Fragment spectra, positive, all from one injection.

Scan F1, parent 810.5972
S, above 30% of base peak: [184.0778 [C12H10NO+]]
M, 10-30%: [86.1039,125.0057]
W, below 10%: [81.0771,87.1065,146.9870,185.0818,627.5328,751.5234,810.5947]
Identity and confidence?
C46H85NO8P+; most likely C46H84NO8P as [M+H]+. No structure assigned. Confidence 1.00. Eluted at 8.8 min.

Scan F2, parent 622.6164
S, above 30% of base peak: [236.2417,264.2700 [C18H34N+]]
M, 10-30%: [82.0717]
W, below 10%: [81.0783,224.2419,237.2439,250.2556 [C17H32N+],254.2544,265.2776,619.3701]
Best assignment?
[M+H]+ of Cer 18:1;O2/22:0, C40H79NO3 (rule-based lipid annotation). Eluted at 7.2 min.

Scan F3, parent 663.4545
S, above 30% of base peak: [236.2399,251.0465 [C12H12O4P+],327.0778 [C18H16O4P+],383.1437 [C22H24O4P+],439.2056 [C26H32O4P+],495.2685 [C30H40O4P+],496.2729,551.3264 [C34H48O4P+],607.3928 [C38H56O4P+]]
M, 10-30%: [250.2552]
Which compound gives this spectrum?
Composition C42H64O4P+; not identified further. Confidence 0.99. Eluted at 7.0 min.
Ranked candidates for C42H63O4P [M+H]+: Tris(2,4-di-tert-butylphenyl)phosphate, CC(C)(C)c1ccc(OP(=O)(Oc2ccc(C(C)(C)C)cc2C(C)(C)C)Oc2ccc(C(C)(C)C)cc2C(C)(C)C)c(C(C)(C)C)c1 (0.21) | tris(2,5-ditert-butylphenyl) phosphate, CC(C)(C)c1ccc(C(C)(C)C)c(OP(=O)(Oc2cc(C(C)(C)C)ccc2C(C)(C)C)Oc2cc(C(C)(C)C)ccc2C(C)(C)C)c1 (0.03) | none of these (0.76)

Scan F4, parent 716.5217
S, above 30% of base peak: [184.0773 [C12H10NO+]]
M, 10-30%: [81.0772,86.1037,95.0923,125.0061,575.5031 [C37H67O4+],576.5063]
W, below 10%: [79.0626,83.0931,185.0813]
Annotation?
Composition C39H75NO8P+; not identified further. Confidence 0.99. Eluted at 5.5 min.

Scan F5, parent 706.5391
S, above 30% of base peak: [184.0777 [C12H10NO+]]
M, 10-30%: [86.1038,125.0058]
W, below 10%: [87.1079,98.9908,104.1121,184.0221,185.0794,186.0806,704.5883]
What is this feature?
C38H77NO8P+; most likely C38H76NO8P as [M+H]+. No structure assigned. Confidence 0.95. Eluted at 5.5 min.

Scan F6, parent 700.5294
S, above 30% of base peak: [184.0775 [C12H10NO+]]
M, 10-30%: [81.0779,86.1030,125.0039,337.2763 [C21H37O3+]]
W, below 10%: [79.0630,83.0931,93.0769,338.2811 [C17H41NO3P+],700.5220]
What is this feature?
Composition C39H75NO7P+; not identified further. Class: Glycerophospholipids. Confidence 0.92. Eluted at 5.9 min.

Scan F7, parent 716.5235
S, above 30% of base peak: [184.0776 [C12H10NO+]]
M, 10-30%: [86.1040,125.0054,575.5016]
W, below 10%: [81.0766,83.0928,95.0927,104.1140,185.0797,576.5107 [C33H71NO4P+]]
Best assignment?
Composition C39H75NO8P+; not identified further. Confidence 1.00. Eluted at 5.5 min.

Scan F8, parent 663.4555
S, above 30% of base peak: [147.1197,236.2408,251.0487,327.0805,383.1408 [C22H24O4P+],439.2032 [C26H32O4P+],495.2669 [C30H40O4P+],551.3330 [C34H48O4P+]]
M, 10-30%: [82.0721,663.4574 [precursor]]
What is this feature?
Composition C42H64O4P+; not identified further. Confidence 0.99. Eluted at 7.0 min.
Ranked candidates for C42H63O4P [M+H]+: Tris(2,4-di-tert-butylphenyl)phosphate, CC(C)(C)c1ccc(OP(=O)(Oc2ccc(C(C)(C)C)cc2C(C)(C)C)Oc2ccc(C(C)(C)C)cc2C(C)(C)C)c(C(C)(C)C)c1 (0.19) | tris(2,6-ditert-butylphenyl) phosphate, CC(C)(C)c1cccc(C(C)(C)C)c1OP(=O)(Oc1c(C(C)(C)C)cccc1C(C)(C)C)Oc1c(C(C)(C)C)cccc1C(C)(C)C (0.04) | tris[4-(2-methylheptan-2-yl)phenyl] phosphate, CCCCCC(C)(C)c1ccc(OP(=O)(Oc2ccc(C(C)(C)CCCCC)cc2)Oc2ccc(C(C)(C)CCCCC)cc2)cc1 (0.04) | tris(2,5-ditert-butylphenyl) phosphate, CC(C)(C)c1ccc(C(C)(C)C)c(OP(=O)(Oc2cc(C(C)(C)C)ccc2C(C)(C)C)Oc2cc(C(C)(C)C)ccc2C(C)(C)C)c1 (0.03) | none of these (0.70)

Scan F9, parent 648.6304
S, above 30% of base peak: [264.2720 [C18H34N+]]
M, 10-30%: [82.0730,252.2737,262.2549 [C18H32N+],265.2759,282.2833]
W, below 10%: [81.0788,93.0780,107.0952,645.5900]
Which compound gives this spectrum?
Level 3: Cer 18:1;O2/24:1 | C42H81NO3 | [M+H]+. Eluted at 7.3 min.

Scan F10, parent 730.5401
S, above 30% of base peak: [184.0779 [C12H10NO+]]
M, 10-30%: [86.1037,125.0054]
W, below 10%: [87.1083,98.9907,104.1140,185.0810,339.2930,730.5380 [precursor]]
Best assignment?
Composition C40H77NO8P+; not identified further. Confidence 1.00. Eluted at 5.1 min.

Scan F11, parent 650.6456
S, above 30% of base peak: [82.0723,236.2408,250.2555 [C17H32N+],264.2720 [C18H34N+]]
M, 10-30%: [79.0623,237.2396,252.2710 [C17H34N+],265.2733,268.2678,632.6356 [C42H82NO2+]]
What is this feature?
Level 3: Cer 42:1;O2 | C42H83NO3 | [M+H]+. Eluted at 7.6 min.

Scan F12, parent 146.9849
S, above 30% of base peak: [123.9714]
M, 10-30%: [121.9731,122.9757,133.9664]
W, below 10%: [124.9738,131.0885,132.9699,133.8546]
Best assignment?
Unassigned. Eluted at 8.4 min.

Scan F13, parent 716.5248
S, above 30% of base peak: [184.0774 [C12H10NO+]]
M, 10-30%: [81.0783,86.1035,125.0060,575.5078 [C37H67O4+],576.5085]
W, below 10%: [83.0927,95.0917,109.1083,306.2807 [C20H36NO+]]
What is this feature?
Composition C39H75NO8P+; not identified further. Class: Glycerophospholipids. Confidence 0.99. Eluted at 5.6 min.

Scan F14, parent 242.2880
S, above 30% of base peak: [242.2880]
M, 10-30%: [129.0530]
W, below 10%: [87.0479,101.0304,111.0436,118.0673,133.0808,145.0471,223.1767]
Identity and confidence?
No annotation. Eluted at 8.0 min.

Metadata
Sample origin: Mus musculus
Instrument: impact
Preparation in this study: Tissue homogenized in 50% methanol (aqueous) then 3:1 dichloromethane:methanol (organic); UHPLC C8 column, water/acetonitrile with 0.1% formic acid; Bruker Maxis Impact HD QTOF, positive mode, data-dependent MS/MS.
Study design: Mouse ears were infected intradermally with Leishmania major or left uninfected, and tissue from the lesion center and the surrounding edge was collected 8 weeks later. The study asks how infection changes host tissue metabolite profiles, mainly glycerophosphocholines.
Time: 8 weeks post-infection
Extract: organic (dichloromethane:methanol 3:1)
Treatment: Leishmania major infection
Material: ear tissue, lesion-adjacent edge or matched edge
Study: Leishmania major ear infection Apr 2017
MassIVE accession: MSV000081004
